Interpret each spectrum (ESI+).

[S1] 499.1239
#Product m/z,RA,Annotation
135.0450,693,C8H7O2+
145.0294,1321,C9H5O2+
163.0397,10000,C9H7O3+
164.0398,808,
239.1751,911,
257.1910,930,
283.0605,802,C16H11O5+
285.1852,3079,
297.1174,815,
319.0799,1180,
320.0835,693,
496.1676,892,
496.2162,1508,
497.2040,1943,
ID: The ion is C25H23O11+. Class: Cinnamic acids and derivatives. Confidence 0.99. RT = 240 s.
Structure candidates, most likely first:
- 0.17 Isochlorogenic acid A, O=C(C=Cc1ccc(O)c(O)c1)OC1CC(O)(C(=O)O)CC(OC(=O)C=Cc2ccc(O)c(O)c2)C1O as [M+H-H2O]+
- 0.10 3,4-Dicaffeoyl-1,5-quinolactone, O=C(C=Cc1ccc(O)c(O)c1)OC1CC2(O)CC(OC2=O)C1OC(=O)C=Cc1ccc(O)c(O)c1 as [M+H]+
- 0.07 Cynarin, O=C(C=Cc1ccc(O)c(O)c1)OC1CC(OC(=O)C=Cc2ccc(O)c(O)c2)(C(=O)O)CC(O)C1O as [M+H-H2O]+
- 0.04 3,4-di-O-caffeoylquinic acid, O=C(C=Cc1ccc(O)c(O)c1)OC1CC(O)(C(=O)O)CC(O)C1OC(=O)C=Cc1ccc(O)c(O)c1 as [M+H-H2O]+
- 0.62 something else

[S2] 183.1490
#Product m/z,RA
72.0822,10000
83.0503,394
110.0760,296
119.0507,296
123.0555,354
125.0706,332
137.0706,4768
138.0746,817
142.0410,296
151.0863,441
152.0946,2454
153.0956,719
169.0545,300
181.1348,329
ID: Unknown. RT = 248 s

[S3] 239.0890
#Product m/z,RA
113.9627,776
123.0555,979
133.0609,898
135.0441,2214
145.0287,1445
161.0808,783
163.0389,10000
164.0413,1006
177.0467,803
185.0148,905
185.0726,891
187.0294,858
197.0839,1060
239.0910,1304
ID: Not annotated. RT = 210 s

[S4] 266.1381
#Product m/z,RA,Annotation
117.0335,634,C8H5O+ (loss of C6H15NO3)
135.0441,1666,C8H7O2+ (loss of C6H13NO2)
136.0446,207,
145.0279,1161,C9H5O2+ (loss of C5H15NO2)
163.0388,10000,C9H7O3+ (loss of C5H13NO)
164.0428,948,
207.0646,9990,C11H11O4+ (loss of C3H9N)
208.0676,1125,
ID: Tentative: Caffeoylcholine (C14H20NO4, [M]+), C[N+](C)(C)CCOC(=O)C=Cc1ccc(O)c(O)c1, or a close isomer. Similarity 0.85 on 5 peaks. RT = 68 s

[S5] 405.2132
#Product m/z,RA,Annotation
86.0980,4365,
87.1007,636,
120.0791,1033,
131.1176,738,C6H15N2O+
136.0756,10000,C8H10NO+
137.0797,1841,
150.0903,710,
153.0635,820,
163.0413,675,
165.1021,597,C9H13N2O+
202.0851,805,
247.1081,9434,C13H15N2O3+ (loss of C7H14N2O2)
248.1129,2021,
275.1055,565,
ID: Ion C20H29N4O5+, likely [M+H]+ of C20H28N4O5; structure open. Confidence 0.95. RT = 209 s

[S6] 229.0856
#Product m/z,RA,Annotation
155.0852,943,C12H11+ (loss of C2H2O3)
165.0692,767,C13H9+ (loss of CH2O2 + H2O)
168.0567,1936,C12H8O+•
169.0651,513,C12H9O+ (loss of C2H4O2)
183.0803,10000,C13H11O+ (loss of CH2O2)
184.0828,1116,
186.0692,674,
197.0595,790,C13H9O2+ (loss of CH4O)
211.0755,3611,C14H11O2+ (loss of H2O)
212.0835,1078,C14H12O2+•
213.0539,483,C13H9O3+ (loss of CH4)
214.0614,9033,
215.0647,1110,
229.0857,4365,C14H13O3+ precursor
ID: Ion C14H13O3+, likely [M+H]+ of C14H12O3; structure open. Confidence 0.97. RT = 264 s.
Structure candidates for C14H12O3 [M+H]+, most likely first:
- 0.27 Pannarol, Cc1cc(O)c2c(c1)oc1cc(O)cc(C)c12
- 0.06 3,7-dimethyldibenzofuran-1,9-diol, Cc1cc(O)c2c(c1)oc1cc(C)cc(O)c12
- 0.05 3,7-dihydroxy-1,9-dimethyldibenzofuran, Cc1cc(O)cc2oc3cc(O)cc(C)c3c12
- 0.05 9-methylfluorene-2,7,9-triol, CC1(O)c2cc(O)ccc2-c2ccc(O)cc21
- 0.57 something else

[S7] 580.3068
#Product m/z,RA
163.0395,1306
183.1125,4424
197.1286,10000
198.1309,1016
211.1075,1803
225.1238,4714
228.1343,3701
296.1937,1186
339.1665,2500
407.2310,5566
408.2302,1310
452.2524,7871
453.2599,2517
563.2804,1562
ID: Unknown. RT = 244 s

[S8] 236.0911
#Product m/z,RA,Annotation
120.0441,1332,C7H6NO+ (loss of C5H8O3)
122.0603,2213,C7H8NO+ (loss of C5H6O3)
133.0510,2313,
146.0592,1310,C9H8NO+ (loss of C3H6O3)
147.0665,6709,
148.0388,5088,C8H6NO2+ (loss of C4H8O2)
148.0753,3962,C9H10NO+ (loss of C3H4O3)
149.0446,2018,
160.0764,1477,C10H10NO+ (loss of C2H4O3)
162.0907,9556,C10H12NO+ (loss of C2H2O3)
163.0396,1912,C9H7O3+ (loss of C3H7NO)
172.0768,5010,C11H10NO+ (loss of CH2O2 + H2O)
174.0887,1165,
190.0858,10000,C11H12NO2+ (loss of CH2O2)
ID: Ion C12H14NO4+, likely [M+H]+ of C12H13NO4; structure open. Confidence 0.95. RT = 199 s

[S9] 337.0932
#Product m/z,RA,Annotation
83.0501,271,
111.0442,1025,C6H7O2+
117.0320,371,
135.0435,900,C8H7O2+
145.0282,1287,C9H5O2+ (loss of C7H12O6)
163.0387,10000,C9H7O3+ (loss of C7H10O5)
164.0407,1207,
165.0439,216,
181.0478,1151,
ID: Ion C16H17O8+, likely [M+H]+ of C16H16O8; structure open. Class: Cinnamic acids and derivatives. Confidence 0.81. RT = 163 s.
Structure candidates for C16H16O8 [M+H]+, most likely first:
- 0.14 Dactylifric acid, O=C(C=Cc1ccc(O)c(O)c1)OC1C=C(C(=O)O)CC(O)C1O
- 0.09 3-Caffeoylquinic acid lactone, O=C(C=Cc1ccc(O)c(O)c1)OC1CC2(O)CC(OC2=O)C1O
- 0.07 4-o-caffeoylshikimic acid, O=C(C=Cc1ccc(O)c(O)c1)OC1C(O)C=C(C(=O)O)CC1O
- 0.05 O=C(C=Cc1ccc(O)c(O)c1)OC12CC(O)C(O)C(C1)OC2=O
- 0.65 something else

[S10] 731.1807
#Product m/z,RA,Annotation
163.0385,1158,C9H7O3+
374.0776,274,
377.0842,10000,C16H18NaO9+
378.0886,1896,
379.0928,286,
ID: The ion is C32H36NaO18+. Class: Organooxygen compounds. Confidence 1.00. RT = 132 s

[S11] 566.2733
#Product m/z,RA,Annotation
110.0723,3423,C5H8N3+
156.0757,10000,
159.0918,5767,C10H11N2+
160.0966,848,
163.0403,790,
181.1684,717,
197.1263,750,
325.1242,1112,
342.1546,2114,C14H22N4O6+•
520.2637,870,
563.2472,1270,
564.1946,969,
564.2619,1906,
566.2711,5679,C28H36N7O6+ precursor
ID: Ion C28H36N7O6+, likely [M+H]+ of C28H35N7O6; structure open. Class: Polypeptides. Confidence 0.96. RT = 234 s.
Structure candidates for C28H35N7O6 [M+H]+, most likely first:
- 0.16 CCC(C)C(NC(=O)C1CCC(=O)N1)C(=O)NC(Cc1c[nH]c2ccccc12)C(=O)NC(Cc1cnc[nH]1)C(=O)O (in silico)
- 0.06 CC(C)CC(NC(=O)C1CCC(=O)N1)C(=O)NC(Cc1c[nH]c2ccccc12)C(=O)NC(Cc1cnc[nH]1)C(=O)O (in silico)
- 0.78 something else

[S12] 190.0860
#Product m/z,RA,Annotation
95.0496,2893,C6H7O+ (loss of C5H5NO)
96.0458,703,
108.0444,1249,C6H6NO+ (loss of C5H6O)
109.0518,1462,C6H7NO+•
133.0516,1615,C8H7NO+•
141.0574,814,C10H7N+•
142.0639,696,
146.0604,3184,C9H8NO+ (loss of C2H4O)
147.0668,934,
148.0750,1438,C9H10NO+ (loss of C2H2O)
159.0690,846,
160.0746,1155,
170.0591,981,
190.0865,10000,C11H12NO2+ precursor
ID: The ion is C11H12NO2+. Confidence 0.98. RT = 189 s

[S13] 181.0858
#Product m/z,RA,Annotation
83.0505,1858,
91.0565,782,
93.0704,475,C7H9+ (loss of C3H4O3)
97.0288,487,C5H5O2+ (loss of C5H8O)
111.0448,7627,C6H7O2+ (loss of C4H6O)
112.0464,649,
125.0241,475,C6H5O3+ (loss of C4H8)
135.0439,961,C8H7O2+ (loss of C2H6O)
139.0388,10000,C7H7O3+ (loss of C3H6)
139.0757,1342,C8H11O2+ (loss of C2H2O)
140.0428,649,
162.0908,516,
163.0752,485,C10H11O2+ (loss of H2O)
181.0853,5161,C10H13O3+ precursor
ID: Ion C10H13O3+, likely [M+H]+ of C10H12O3; structure open. Confidence 0.95. RT = 233 s

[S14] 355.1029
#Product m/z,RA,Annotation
117.0333,273,C8H5O+
135.0443,1522,C8H7O2+
145.0298,1042,
163.0391,10000,C9H7O3+ (loss of C7H12O6)
164.0426,871,
165.0528,286,
ID: Chlorogenic Acid, C16H18O9, [M+H]+, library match (level 2). SMILES O=C(C=Cc1ccc(O)c(O)c1)OC1CC(O)(C(=O)O)CC(O)C1O The spectrum does not separate it from Cryptochlorogenic acid (O=C(C=Cc1ccc(O)c(O)c1)OC1C(O)CC(O)(C(=O)O)CC1O). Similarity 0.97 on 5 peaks. RT = 97 s

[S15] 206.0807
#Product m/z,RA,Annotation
117.0334,469,C8H5O+ (loss of C3H7NO2)
123.0679,605,
134.0590,444,
137.0672,476,
150.0924,712,C9H12NO+ (loss of C2O2)
159.0881,787,
161.0840,651,
163.0377,533,
165.0183,447,
178.0856,10000,C10H12NO2+ (loss of CO)
179.0912,1010,
187.0871,1282,
204.1033,726,
206.0819,2505,C11H12NO3+ precursor
ID: The ion is C11H12NO3+. Confidence 0.99. RT = 197 s

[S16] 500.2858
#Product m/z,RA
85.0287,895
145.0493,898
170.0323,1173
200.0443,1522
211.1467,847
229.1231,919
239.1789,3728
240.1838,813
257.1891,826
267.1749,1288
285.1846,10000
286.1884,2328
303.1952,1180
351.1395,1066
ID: Unassigned. RT = 226 s

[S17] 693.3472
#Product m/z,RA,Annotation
110.0718,4834,C5H8N3+
155.0928,4768,C6H11N4O+
159.0919,6079,C10H11N2+
163.0385,1760,C9H7O3+
240.0977,1707,C10H14N3O4+
296.1508,771,C16H18N5O+
324.1436,1072,C16H22NO6+
341.1719,1426,
353.1839,1798,C17H21N8O+
359.0766,944,
539.2601,1447,
648.3240,1242,C32H42N9O6+ (loss of CH3NO)
676.3230,1805,C33H42N9O7+ (loss of NH3)
693.3470,10000,
ID: Ion C33H45N10O7+, likely [M+H]+ of C33H44N10O7; structure open. Class: Polypeptides. Confidence 0.96. RT = 222 s

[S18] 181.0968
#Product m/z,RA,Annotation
107.0613,576,C6H7N2+ (loss of C3H6O2)
108.0693,747,
109.0759,809,C6H9N2+ (loss of C3H4O2)
121.0766,5957,C7H9N2+ (loss of C2H4O2)
122.0832,2542,C7H10N2+•
124.0507,1931,
133.0759,10000,C8H9N2+ (loss of CH4O2)
134.0610,588,C8H8NO+ (loss of CH5NO)
134.0800,775,
135.0910,1741,C8H11N2+ (loss of CH2O2)
145.0748,476,
149.0720,381,
150.0757,444,
181.0991,419,C9H13N2O2+ precursor
ID: The ion is C9H13N2O2+. Confidence 1.00. RT = 61 s

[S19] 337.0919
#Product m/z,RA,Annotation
117.0337,450,C8H5O+
135.0441,1720,C8H7O2+
145.0285,1355,C9H5O2+ (loss of C7H12O6)
163.0388,10000,C9H7O3+ (loss of C7H10O5)
164.0421,897,
ID: Ion C16H17O8+, likely [M+H]+ of C16H16O8; structure open. Class: Cinnamic acids and derivatives. Confidence 0.81. RT = 204 s.
Structure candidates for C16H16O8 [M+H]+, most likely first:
- 0.14 Dactylifric acid, O=C(C=Cc1ccc(O)c(O)c1)OC1C=C(C(=O)O)CC(O)C1O
- 0.09 3-Caffeoylquinic acid lactone, O=C(C=Cc1ccc(O)c(O)c1)OC1CC2(O)CC(OC2=O)C1O
- 0.07 4-o-caffeoylshikimic acid, O=C(C=Cc1ccc(O)c(O)c1)OC1C(O)C=C(C(=O)O)CC1O
- 0.05 O=C(C=Cc1ccc(O)c(O)c1)OC12CC(O)C(O)C(C1)OC2=O
- 0.65 something else

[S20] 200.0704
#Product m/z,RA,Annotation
115.0544,677,C9H7+ (loss of C3H3NO2)
117.0703,619,C9H9+ (loss of C3HNO2)
143.0719,443,
144.0804,1012,C10H10N+ (loss of C2O2)
145.0652,1192,C10H9O+ (loss of C2HNO)
154.0650,784,C11H8N+ (loss of CH2O2)
155.0560,1284,
170.0602,806,C11H8NO+ (loss of CH2O)
171.0452,743,
171.0686,1000,C11H9NO+•
172.0748,4082,C11H10NO+ (loss of CO)
182.0618,555,
198.0550,573,
200.0701,10000,C12H10NO2+ precursor
ID: Ion C12H10NO2+, likely [M+H]+ of C12H9NO2; structure open. Confidence 0.96. RT = 267 s.
Structure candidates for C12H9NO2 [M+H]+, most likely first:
- 0.25 Indophenol, O=C1C=CC(=Nc2ccc(O)cc2)C=C1
- 0.03 10H-phenoxazin-2-ol, Oc1ccc2c(c1)Nc1ccccc1O2
- 0.72 something else

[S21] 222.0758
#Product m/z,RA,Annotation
91.0548,452,C7H7+ (loss of C4H5NO4)
122.0590,660,
133.0521,5493,C8H7NO+•
134.0603,2471,C8H8NO+ (loss of C3H4O3)
146.0599,1116,C9H8NO+ (loss of C2H4O3)
147.0681,436,
148.0397,1440,C8H6NO2+ (loss of C3H6O2)
148.0760,10000,C9H10NO+ (loss of C2H2O3)
149.0803,726,
158.0599,1927,C10H8NO+ (loss of CH2O2 + H2O)
159.0650,700,
160.0730,629,
176.0707,5747,C10H10NO2+ (loss of CH2O2)
220.0930,401,
ID: Ion C11H12NO4+, likely [M+H]+ of C11H11NO4; structure open. Confidence 0.98. RT = 123 s.
Structure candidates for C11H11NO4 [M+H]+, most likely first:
- 0.31 1-(4-hydroxyphenyl)-5-oxopyrrolidine-2-carboxylic acid, O=C(O)C1CCC(=O)N1c1ccc(O)cc1
- 0.07 O=C(O)C1CCc2ccc(O)cc2NC1=O
- 0.04 O=C1CCC(C(=O)O)c2cc(O)ccc2N1
- 0.03 O=C1CCC(C(=O)O)Nc2ccc(O)cc21 (in silico)
- 0.55 something else

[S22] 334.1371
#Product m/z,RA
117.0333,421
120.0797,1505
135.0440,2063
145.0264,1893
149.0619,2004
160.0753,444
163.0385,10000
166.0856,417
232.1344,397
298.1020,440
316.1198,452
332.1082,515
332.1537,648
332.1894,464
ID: No annotation. RT = 195 s

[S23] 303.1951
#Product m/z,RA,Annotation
105.0705,2942,C8H9+ (loss of C11H18O3)
119.0855,5088,C9H11+ (loss of C10H16O3)
131.0858,7471,C10H11+ (loss of C9H16O3)
143.0850,2622,C11H11+ (loss of C8H16O3)
145.1007,2803,C11H13+ (loss of C8H14O3)
155.0849,3076,C12H11+ (loss of C7H16O3)
157.1015,2900,C12H13+ (loss of C7H14O3)
159.1170,1906,C12H15+ (loss of C7H12O3)
169.1008,3064,C13H13+ (loss of C6H14O3)
183.1164,3542,C14H15+ (loss of C5H12O3)
211.1476,10000,C16H19+ (loss of C3H8O3)
229.1217,2795,C15H17O2+ (loss of C4H10O)
239.1787,3413,C18H23+ (loss of CH2O2 + H2O)
285.1848,5571,C19H25O2+ (loss of H2O)
ID: The ion is C19H27O3+. Confidence 1.00. RT = 225 s

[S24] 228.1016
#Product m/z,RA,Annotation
161.0596,927,C10H9O2+ (loss of C4H5N)
167.0842,943,
184.0756,1583,C12H10NO+ (loss of C2H4O)
185.0757,1469,
187.0669,958,
188.0808,1296,
189.0946,1141,
201.0543,1411,
210.0904,917,
212.0710,3865,C13H10NO2+ (loss of CH4)
213.0795,6592,C13H11NO2+•
214.0767,1161,
216.0761,964,
228.1031,10000,C14H14NO2+ precursor
ID: The ion is C14H14NO2+. Confidence 0.98. RT = 245 s

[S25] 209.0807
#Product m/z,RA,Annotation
91.0546,833,C7H7+ benzyl/tropylium
105.0361,1146,
118.0416,911,
119.0490,2219,C8H7O+ (loss of C3H6O3)
120.0573,1649,C8H8O+•
132.0569,3813,C9H8O+•
133.0281,2273,C8H5O2+ (loss of C3H8O2)
133.0641,952,C9H9O+ (loss of C2H4O3)
147.0440,1565,C9H7O2+ coumaroyl acylium
148.0518,6572,C9H8O2+•
160.0506,1173,
163.0751,10000,C10H11O2+ (loss of CH2O2)
176.0463,1022,C10H8O3+•
191.0699,6450,C11H11O3+ (loss of H2O)
ID: C11H12O4, seen as [M+H]+. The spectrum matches 3,4-Dimethoxycinnamic acid, COc1cc(C=CC(=O)O)ccc1OC (MSI level 2). Compound class: Cinnamic acids and derivatives. RT = 257 s

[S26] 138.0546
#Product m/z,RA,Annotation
78.0336,716,C5H4N+ (loss of C2H4O2)
94.0307,1023,
94.0675,1161,
95.0491,570,C6H7O+ (loss of HNCO)
96.0449,4265,C5H6NO+ (loss of C2H2O)
112.0387,5571,C5H6NO2+ (loss of C2H2)
120.0438,10000,C7H6NO+ (loss of H2O)
121.0476,1628,
122.0492,555,
123.0706,1037,
124.0636,1425,
136.0774,665,
138.0558,2952,C7H8NO2+ precursor
ID: The ion is C7H8NO2+. Confidence 1.00. RT = 73 s

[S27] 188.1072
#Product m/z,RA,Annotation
93.0582,365,
94.0656,611,C6H8N+ (loss of C6H6O)
95.0497,1011,C6H7O+ (loss of C6H7N)
107.0732,2220,C7H9N+•
108.0773,296,
130.0669,312,
131.0733,372,
144.0807,6489,C10H10N+ (loss of C2H4O)
145.0854,1085,
146.0942,260,
158.0964,410,C11H12N+ (loss of CH2O)
160.1142,446,
172.0751,517,C11H10NO+ (loss of CH4)
188.1072,10000,C12H14NO+ precursor
ID: The ion is C12H14NO+. Class: Pyridines and derivatives. Confidence 0.95. RT = 99 s

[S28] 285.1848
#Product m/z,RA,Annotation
105.0702,3279,C8H9+ (loss of C11H16O2)
131.0854,4443,C10H11+ (loss of C9H14O2)
145.1005,5317,C11H13+ (loss of C8H12O2)
155.0859,3904,C12H11+ (loss of C7H14O2)
157.1002,4170,
169.1015,3499,C13H13+ (loss of C6H12O2)
183.1160,10000,C14H15+ (loss of C5H10O2)
195.1146,3162,
197.1320,4214,C15H17+ (loss of C4H8O2)
211.1483,4480,C16H19+ (loss of C3H6O2)
239.1797,7407,C18H23+ (loss of CH2O2)
268.1212,5996,
283.1436,9702,
285.1845,4517,C19H25O2+ precursor
ID: The ion is C19H25O2+. Confidence 0.93. RT = 227 s

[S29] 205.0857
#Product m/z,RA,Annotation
115.0548,3472,C9H7+ (loss of C3H6O3)
116.0618,3037,C9H8+•
117.0699,4170,C9H9+ (loss of C3H4O3)
126.0555,1836,
141.0700,2460,C11H9+ (loss of CH2O2 + H2O)
144.0562,3372,C10H8O+•
145.0645,5820,C10H9O+ (loss of C2H4O2)
161.0595,1248,C10H9O2+ (loss of C2H4O)
162.0663,2771,
163.0753,4495,C10H11O2+ (loss of C2H2O)
187.0780,1577,
190.0631,2235,C11H10O3+•
192.0422,1731,
205.0852,10000,C12H13O3+ precursor
ID: The ion is C12H13O3+. Confidence 1.00. RT = 235 s

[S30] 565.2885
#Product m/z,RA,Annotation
110.0720,10000,C5H8N3+
111.0741,667,
155.0926,7495,C6H11N4O+
156.0978,656,
159.0919,8716,C10H11N2+
160.0953,1066,
187.0865,853,C11H11N2O+
296.1501,1063,
324.1454,1210,C17H18N5O2+
341.1721,908,C17H21N6O2+
520.2670,3044,C27H34N7O4+ (loss of CH3NO)
521.2692,1187,
548.2635,1538,C28H34N7O5+ (loss of NH3)
565.2875,7729,C28H37N8O5+ precursor
ID: Ion C28H37N8O5+, likely [M+H]+ of C28H36N8O5; structure open. Class: Polypeptides. Confidence 1.00. RT = 228 s.
Structure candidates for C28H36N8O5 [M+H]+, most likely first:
- 0.12 CC(C)CC(NC(=O)C1CCC(=O)N1)C(=O)NC(Cc1c[nH]c2ccccc12)C(=O)NC(Cc1cnc[nH]1)C(N)=O (in silico)
- 0.06 CCC(C)C(NC(=O)C1CCC(=O)N1)C(=O)NC(Cc1c[nH]c2ccccc12)C(=O)NC(Cc1cnc[nH]1)C(N)=O (in silico)
- 0.82 something else

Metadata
Source given for the study: food metagenome
Mass spectrometer: maXis
Study design: Global FoodOmics survey of fruit and vegetable metabolomes from many different foods, extracted with ethanol and profiled by untargeted LC-MS/MS. Each food item is a separate sample, with blanks and a standard mix as controls.
Material: AA Kenyan coffee beans raw
Extract: ethanol
Method: dilution 1x
Title: GFOP - Food - Plate16 fruit/veg
